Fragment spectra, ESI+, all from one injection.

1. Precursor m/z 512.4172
89.0598 999 C4H9O2+
90.0633 54
133.0863 716 C6H13O3+
134.0898 45
177.1125 180 C8H17O4+
327.2015 381 C14H31O8+
328.2048 76
339.2893 45
340.2931 87
-> C26H58NO8+; most likely C26H54O8 as [M+NH4]+. No structure assigned. Likely class: Organooxygen compounds. tR 355 s.
Chance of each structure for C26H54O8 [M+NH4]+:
  Dodecylheptaglycol, CCCCCCCCCCCCOCCOCCOCCOCCOCCOCCOCCO, p=0.30
  CCCCCCCCCCC(C)OCCOCCOCCOCCOCCOCCOCCO (in silico), p=0.05
  something else, p=0.65

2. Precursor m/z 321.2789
67.0546 764 C5H7+
69.0702 459 C5H9+
81.0701 999 C6H9+
87.0442 590 C4H7O2+
93.0700 506 C7H9+
95.0856 969 C7H11+
109.1014 422 C8H13+
113.0599 582 C6H9O2+
121.1015 436 C9H13+
321.2788 752 precursor
-> Composition C21H37O2+; not identified further. tR 374 s.

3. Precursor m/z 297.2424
57.0704 241 C4H9+
67.0546 369 C5H7+
71.0859 248 C5H11+
81.0701 999 C6H9+
95.0856 961 C7H11+
99.0806 253 C6H11O+
109.1014 647 C8H13+
123.1168 273 C9H15+
169.1225 639 C10H17O2+
279.2321 691 C18H31O2+ (H2O lost)
-> Composition C18H33O3+; not identified further. tR 348 s.

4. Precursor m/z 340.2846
60.0449 500 C2H6NO+
69.0703 312 C5H9+
81.0701 335 C6H9+
83.0857 239 C6H11+
95.0856 369 C7H11+
97.1013 207 C7H13+
109.1014 215 C8H13+
142.1595 217 C9H20N+
298.2739 249 C18H36NO2+ (C2H2O lost)
340.2847 999 precursor
-> Composition C20H38NO3+; not identified further. tR 369 s.

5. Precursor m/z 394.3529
89.0598 825
107.0705 61 C4H11O3+
133.0863 400
151.0967 74 C6H15O4+
177.1124 80
195.1233 999 C8H19O5+
196.1268 84
245.2268 47
-> C21H48NO5+; most likely C21H44O5 as [M+NH4]+. No structure assigned. Likely class: Organooxygen compounds. tR 378 s.
Chance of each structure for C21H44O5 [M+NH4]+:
  2-[2-[2-(2-tridecoxyethoxy)ethoxy]ethoxy]ethanol, CCCCCCCCCCCCCOCCOCCOCCOCCO, p=0.13
  2-[2-[2-(2-tridecan-7-yloxyethoxy)ethoxy]ethoxy]ethanol, CCCCCCC(CCCCCC)OCCOCCOCCOCCO, p=0.06
  CCCCCCCCCCCC(C)OCCOCCOCCOCCO (in silico), p=0.04
  something else, p=0.77

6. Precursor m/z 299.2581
57.0704 999 C4H9+
62.0605 813
69.0702 549 C5H9+
71.0858 992 C5H11+
81.0700 788 C6H9+
83.0857 583 C6H11+
95.0856 476 C7H11+
97.1013 660 C7H13+
141.1278 516 C9H17O+
184.8893 892
-> Composition C18H35O3+; not identified further. Likely class: Fatty Acyls. tR 373 s.
Chance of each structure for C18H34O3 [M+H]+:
  10-Oxooctadecanoic acid, CCCCCCCCC(=O)CCCCCCCCC(=O)O, p=0.12
  FA 18:1+1O, CCCCCCCCC1OC1CCCCCCCC(=O)O, p=0.07
  something else, p=0.81

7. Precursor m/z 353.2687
67.0546 406 C5H7+
81.0701 831 C6H9+
93.0700 394 C7H9+
95.0856 765 C7H11+
107.0857 363 C8H11+
109.1014 510 C8H13+
121.1014 419 C9H13+
135.1172 391 C10H15+
149.1327 379 C11H17+
261.2214 999 C18H29O+ (C3H8O3 lost)
-> Lipid MG 18:3 (C21H36O4, [M+H]+); chains and positions are not fixed. tR 363 s.

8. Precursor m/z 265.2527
69.0702 620 C5H9+
81.0701 527 C6H9+
83.0857 514 C6H11+
95.0856 639 C7H11+
97.1013 474 C7H13+
109.1014 390 C8H13+
121.1015 438 C9H13+
135.1172 397 C10H15+
247.2422 538 C18H31+ (H2O lost)
265.2528 999 precursor
-> Composition C18H33O+; not identified further. tR 356 s.

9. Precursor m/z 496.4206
89.0598 999
90.0630 46
133.0863 515
177.1124 113
283.1752 298 C12H27O7+
284.1785 47
-> C26H58NO7+; most likely C26H54O7 as [M+NH4]+. No structure assigned. Likely class: Organooxygen compounds. tR 395 s.
Chance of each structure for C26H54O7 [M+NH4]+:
  3,6,9,12,15,18-Hexaoxadotriacontan-1-ol, CCCCCCCCCCCCCCOCCOCCOCCOCCOCCOCCO, p=0.30
  CCCCCCCCCCCCC(C)OCCOCCOCCOCCOCCOCCO (in silico), p=0.07
  something else, p=0.63

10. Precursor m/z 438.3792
57.0704 49 C4H9+
89.0598 999
90.9768 91
133.0862 661
151.0967 70 C6H15O4+
155.0105 58
177.1126 104
195.1237 65 C8H19O5+
239.1491 785 C10H23O6+
240.1529 64
-> C23H52NO6+; most likely C23H48O6 as [M+NH4]+. No structure assigned. Likely class: Organooxygen compounds. tR 388 s.
Chance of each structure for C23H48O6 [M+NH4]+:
  2-[2-[2-[2-(2-tridecoxyethoxy)ethoxy]ethoxy]ethoxy]ethanol, CCCCCCCCCCCCCOCCOCCOCCOCCOCCO, p=0.14
  CCCCCCCCCCCC(C)OCCOCCOCCOCCOCCO (in silico), p=0.09
  CCCCCCCC(CCCCC)OCCOCCOCCOCCOCCO, p=0.03
  something else, p=0.74

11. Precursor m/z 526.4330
89.0598 999
133.0862 688
134.0896 44
177.1124 143
327.2013 265 C14H31O8+
328.2045 50
-> C27H60NO8+; most likely C27H56O8 as [M+NH4]+. No structure assigned. Likely class: Organooxygen compounds. tR 374 s.
Chance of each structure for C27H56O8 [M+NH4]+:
  CCCCCCCCCCCCCOCCOCCOCCOCCOCCOCCOCCO, p=0.19
  CCCCCCCCCCCC(C)OCCOCCOCCOCCOCCOCCOCCO (in silico), p=0.10
  something else, p=0.71

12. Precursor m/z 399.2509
55.0548 327 C4H7+
57.0704 675 C4H9+ (piece *CCCC)
59.0497 67 C3H7O+
83.0857 300 C6H11+
98.9843 140 H4O4P+
101.0962 357 C6H13O+ (piece *CCOCCCC)
125.0001 59 C2H6O4P+
143.0106 177 C2H8O5P+
199.0735 999 C6H16O5P+
299.1618 387 C12H28O6P+ (piece *OP(=O)(OCCOCCCC)OCCOCCCC)
-> [M+H]+ of C18H39O7P: Tri(butoxyethyl)phosphate, CCCCOCCOP(=O)(OCCOCCCC)OCCOCCCC. Likely class: Organic phosphoric acids and derivatives. tR 335 s.
Chance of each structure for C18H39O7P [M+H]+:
  Tri(butoxyethyl)phosphate, CCCCOCCOP(=O)(OCCOCCCC)OCCOCCCC, p=0.96
  something else, p=0.04

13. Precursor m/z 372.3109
67.0546 518
81.0701 999 C6H9+
95.0856 973 C7H11+
109.1014 681 C8H13+
121.1015 410 C9H13+
123.1171 439 C9H15+
161.1326 353 C12H17+
245.2266 996 C18H29+
263.2372 974 C18H31O+
337.2740 458 C21H37O3+ (H2O + NH3 lost)
-> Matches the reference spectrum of MG 18:2: C21H38O4, ion [M+NH4]+. Belongs to monoacylglycerol. tR 378 s.

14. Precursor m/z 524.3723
60.0813 49 C3H10N+
86.0966 150 C5H12N+
104.1071 956 C5H14NO+
184.0738 999 C5H15NO4P+
185.0772 53
506.3632 46
524.3738 87 precursor
-> lysophosphatidylcholine; LPC 18:0; C26H54NO7P; [M+H]+. Branching and the place of the chain on the backbone are not determined. tR 348 s.

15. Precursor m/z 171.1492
67.0546 312 C5H7+
69.0703 192 C5H9+
72.0447 506 C3H6NO+ (C6H13N lost)
83.0857 219 C6H11+ (C3H8N2O lost)
89.0711 657 C3H9N2O+ (C6H10 lost)
100.1122 999 C6H14N+ (C3H5NO lost)
109.1014 608 C8H13+ (CH6N2O lost)
111.0806 265 C7H11O+ (C2H8N2 lost)
154.1230 231 C9H16NO+ (NH3 lost)
171.1494 798 precursor
-> C9H19N2O+; most likely C9H18N2O as [M+H]+. No structure assigned. tR 362 s.

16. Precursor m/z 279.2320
67.0546 619 C5H7+
80.9480 147
81.0701 999 C6H9+
93.0698 127 C7H9+
95.0856 927 C7H11+
109.1014 418 C8H13+
123.1170 278 C9H15+
135.1173 127 C10H15+
149.0239 127
279.2324 320 precursor
-> Composition C18H31O2+; not identified further. tR 331 s.

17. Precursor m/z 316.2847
57.0704 444 C4H9+
69.0702 334 C5H9+
71.0858 462 C5H11+
81.0701 482 C6H9+
83.0857 396 C6H11+
95.0856 279 C7H11+
97.1013 419 C7H13+
141.1278 447 C9H17O+
263.2371 288 C18H31O+ (2 H2O + NH3 lost)
299.2581 999 C18H35O3+ (NH3 lost)
-> Composition C18H38NO3+; not identified further. Likely class: Fatty Acyls. tR 367 s.

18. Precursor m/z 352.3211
67.0546 514 C5H7+
69.0702 237 C5H9+
81.0701 999 C6H9+
83.0857 338 C6H11+
95.0856 989 C7H11+
109.1014 613 C8H13+
123.1171 345 C9H15+
335.2946 932 C22H39O2+ (NH3 lost)
336.2979 278
352.3213 280 precursor
-> Composition C22H42NO2+; not identified further. tR 389 s.

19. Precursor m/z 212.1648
81.0702 425 C6H9+
83.0859 438 C6H11+
88.0758 999 C4H10NO+
93.0701 463 C7H9+
95.0856 749 C7H11+
97.0651 369 C6H9O+
107.0860 328 C8H11+
137.0970 306 C9H13O+ (C3H9NO lost)
161.1328 378
212.1651 330 precursor
-> Composition C12H22NO2+; not identified further. tR 393 s.

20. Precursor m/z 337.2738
67.0546 605 C5H7+
69.0702 488 C5H9+
81.0701 993 C6H9+
83.0857 407 C6H11+
95.0856 911 C7H11+
97.1013 283 C7H13+
109.1014 510 C8H13+
121.1014 238 C9H13+
123.1170 252 C9H15+
337.2738 999 precursor
-> Composition C21H37O3+; not identified further. tR 378 s.

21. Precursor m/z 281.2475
57.0704 385 C4H9+
69.0702 999 C5H9+
81.0701 515 C6H9+
83.0857 936 C6H11+
95.0856 654 C7H11+
97.1013 979 C7H13+
109.1014 469 C8H13+
111.1170 394 C8H15+
245.2265 609 C18H29+ (2 H2O lost)
263.2371 393 C18H31O+ (H2O lost)
-> Composition C18H33O2+; not identified further. tR 399 s.

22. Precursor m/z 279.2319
67.0546 764 C5H7+
69.0703 85 C5H9+
81.0701 999 C6H9+
82.0734 70
95.0856 860 C7H11+
109.1014 607 C8H13+
121.1015 74 C9H13+
123.1171 380 C9H15+
137.1329 125 C10H17+
279.2321 262 precursor
-> Composition C18H31O2+; not identified further. Likely class: Fatty Acyls. May be an in-source fragment. tR 379 s.

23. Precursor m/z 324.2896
57.0704 999 C4H9+
69.0702 675 C5H9+
71.0859 863 C5H11+
81.0701 628 C6H9+
83.0857 669 C6H11+
95.0856 617 C7H11+
97.1013 634 C7H13+
135.1172 649 C10H15+
247.2422 797 C18H31+ (C2H7NO2 lost)
265.2528 785 C18H33O+ (C2H5NO lost)
-> Lipid: NAE 18:2 (C20H37NO2, [M+H]+). The chain is known only by its carbons and double bonds. tR 355 s.

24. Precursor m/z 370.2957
57.0704 240 C4H9+
71.0859 347 C5H11+
81.0700 304 C6H9+
85.1014 309 C6H13+
89.0599 399
95.0856 341 C7H11+
109.1014 333 C8H13+
121.0651 673 C8H9O+
165.0914 489 C10H13O2+
227.1280 999 C12H19O4+
-> C21H40NO4+; most likely C21H36O4 as [M+NH4]+. No structure assigned. tR 353 s.
Chance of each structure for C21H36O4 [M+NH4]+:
  CCCCCCC(C)(C)c1ccc(OCCOCCOCCO)cc1, p=0.30
  something else, p=0.70

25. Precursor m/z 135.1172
68.0497 165
91.0543 599 C7H7+ (C3H8 lost)
93.0700 575 C7H9+ (C3H6 lost)
94.0526 239
95.0605 379
96.0683 380
100.0059 165
107.0856 999 C8H11+ (C2H4 lost)
109.0760 232
135.1172 965 precursor
-> Composition C10H15+; not identified further. May be an in-source fragment. tR 388 s.

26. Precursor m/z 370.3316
67.0545 455 C5H7+
69.0702 488 C5H9+
81.0701 859 C6H9+
83.0857 569 C6H11+
95.0856 999 C7H11+
97.1013 619 C7H13+
109.1013 635 C8H13+
121.1014 383 C9H13+
123.1169 388 C9H15+
335.2949 387 C22H39O2+ (H2O + NH3 lost)
-> C22H44NO3+; most likely C22H43NO3 as [M+H]+. No structure assigned. tR 343 s.

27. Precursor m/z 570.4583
87.0441 52 C4H7O2+
89.0598 999 C4H9O2+
133.0862 758 C6H13O3+
177.1124 174 C8H17O4+
371.2277 169 C16H35O9+
-> C29H64NO9+; most likely C29H60O9 as [M+NH4]+. No structure assigned. Likely class: Organooxygen compounds. tR 375 s.
Chance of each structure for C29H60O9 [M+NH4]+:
  CCCCCCCCCCCC(C)OCCOCCOCCOCCOCCOCCOCCOCCO, p=0.26
  CCCCCCCCCCCCCOCCOCCOCCOCCOCCOCCOCCOCCO, p=0.14
  CCCCCCCCCCC(CC)OCCOCCOCCOCCOCCOCCOCCOCCO (in silico), p=0.04
  CCCCCCC(CCCCCC)OCCOCCOCCOCCOCCOCCOCCOCCO (in silico), p=0.03
  something else, p=0.53

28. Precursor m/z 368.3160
57.0704 624 C4H9+
67.0546 514 C5H7+
81.0701 999 C6H9+
93.0700 420 C7H9+
95.0856 807 C7H11+
109.1015 509 C8H13+
121.1013 448 C9H13+
135.1171 402 C10H15+
226.1801 341 C13H24NO2+
333.2788 785 C22H37O2+ (H2O + NH3 lost)
-> C22H42NO3+; most likely C22H41NO3 as [M+H]+. No structure assigned. tR 363 s.

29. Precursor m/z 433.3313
85.0649 114 C5H9O+
119.0857 74 C9H11+
147.1170 141 C11H15+
255.2106 491 C19H27+
256.2144 86
273.2213 999 C19H29O+
274.2247 235
415.3212 235 C27H43O3+ (H2O lost)
416.3245 79
433.3307 146 precursor
-> C27H45O4+; most likely C27H44O4 as [M+H]+. No structure assigned. tR 346 s.

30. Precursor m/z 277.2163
67.0546 655 C5H7+
79.0545 462 C6H7+
81.0701 999 C6H9+
93.0700 815 C7H9+
95.0856 839 C7H11+
107.0857 565 C8H11+
121.1015 649 C9H13+
135.1172 694 C10H15+
179.1434 388 C12H19O+ (C6H10O lost)
277.2164 737 precursor
-> Composition C18H29O2+; not identified further. tR 332 s.
